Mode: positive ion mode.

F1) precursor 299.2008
109.1010:2[C8H13+] 121.0980:1 131.0856:1[C10H11+] 134.1058:1 145.1021:26[C11H13+] 147.1148:3 159.1239:2 165.0557:1 169.1004:1 181.1150:1 183.1175:1 193.1252:2 195.1138:1 211.1526:2 236.1327:2 253.1918:2 274.1634:1 284.1762:1 284.1889:1 297.1372:1 297.1849:2 299.2017:100[C20H27O2+ precursor]
Annotation: Composition C20H27O2+; not identified further. Retention 355 s.

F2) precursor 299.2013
109.0985:1 115.0578:1 119.0834:1 126.0933:1 130.0766:2 131.0871:2 145.1014:14[C11H13+] 146.1040:1 147.1178:2[C11H15+] 153.1300:1 159.1162:1[C12H15+] 170.1112:1 173.1318:1[C13H17+] 180.1013:1 183.1202:1 193.1275:1 197.1335:3[C15H17+] 243.2608:1 275.1414:1 283.1532:1 284.1777:2[C19H24O2+•] 299.2017:100[C20H27O2+ precursor]
Annotation: Composition C20H27O2+; not identified further. Retention 354 s.

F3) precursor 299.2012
121.1023:2[C9H13+] 128.0607:2 131.0845:2 131.8981:1 145.1015:18[C11H13+] 146.1027:3 147.1226:1 155.0878:2 157.1021:2[C12H13+] 159.1254:2 168.1028:1 169.1039:3 170.1058:2 183.1145:2 185.1319:3[C14H17+] 197.1327:5[C15H17+] 263.1539:2 281.2584:1 284.1755:3[C19H24O2+•] 285.1885:2 297.1836:3 299.2013:100[C20H27O2+ precursor]
Annotation: Composition C20H27O2+; not identified further. Retention 356 s.
Structure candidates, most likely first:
  0.19 CC(C)(O)c1ccc2c(c1)CCC1C(C)(C(=O)O)CCCC21C as [M+H-H2O]+
  0.07 C=C(C)c1ccc2c(c1)CCC1C(C)(C(=O)O)CCCC21C as [M+H]+
  0.04 C=CC1CC2(C)C(=O)CCC2C2CC=C3CC(=O)CCC3C12 as [M+H]+
  0.70 other

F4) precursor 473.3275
111.0811:11[C7H11O+] 121.0993:13 135.1174:22[C10H15+] 147.1198:13 161.1344:13 173.1320:23[C13H17+] 177.1648:59[C13H21+] 178.1687:13 185.1321:12[C14H17+] 189.1650:13[C14H21+] 203.1820:18 217.1589:12[C15H21O+] 279.1598:14[C16H23O4+] 425.3411:12 427.3204:22[C28H43O3+ (CH2O2 lost)] 437.3153:17 453.3349:44 455.3162:94[C29H43O4+ (H2O lost)] 456.3181:29 457.3164:12 471.3427:39 473.3249:100[C29H45O5+ precursor]
Annotation: Composition C29H45O5+; not identified further. Retention 362 s.

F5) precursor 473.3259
149.0962:8[C10H13O+] 159.1179:9[C12H15+] 175.1505:8 177.1637:20[C13H21+] 185.1316:9[C14H17+] 187.1483:14[C14H19+] 191.1416:8 199.1490:7[C15H19+] 201.1650:8[C15H21+] 231.1388:10[C15H19O2+] 233.1531:15[C15H21O2+] 391.2943:7 409.3070:19 419.2938:7[C29H39O2+ (3 H2O lost)] 427.3204:30[C28H43O3+ (CH2O2 lost)] 428.3381:8 437.3039:10[C29H41O3+ (2 H2O lost)] 455.3155:44[C29H43O4+ (H2O lost)] 456.3191:11 457.3273:7 471.3221:8 473.3250:100
Annotation: Composition C29H45O5+; not identified further. Retention 359 s.

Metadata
Species: Mus musculus
Acquired on: maXis
Extract: ethanol-water (9:1)
Material: feces
Antibiotics: none
Health: FVB, CD8ko
Strain: FVB
Treatment: normal chow diet
Time: 2-4 months
Genotype: Cd8a knockout
Method: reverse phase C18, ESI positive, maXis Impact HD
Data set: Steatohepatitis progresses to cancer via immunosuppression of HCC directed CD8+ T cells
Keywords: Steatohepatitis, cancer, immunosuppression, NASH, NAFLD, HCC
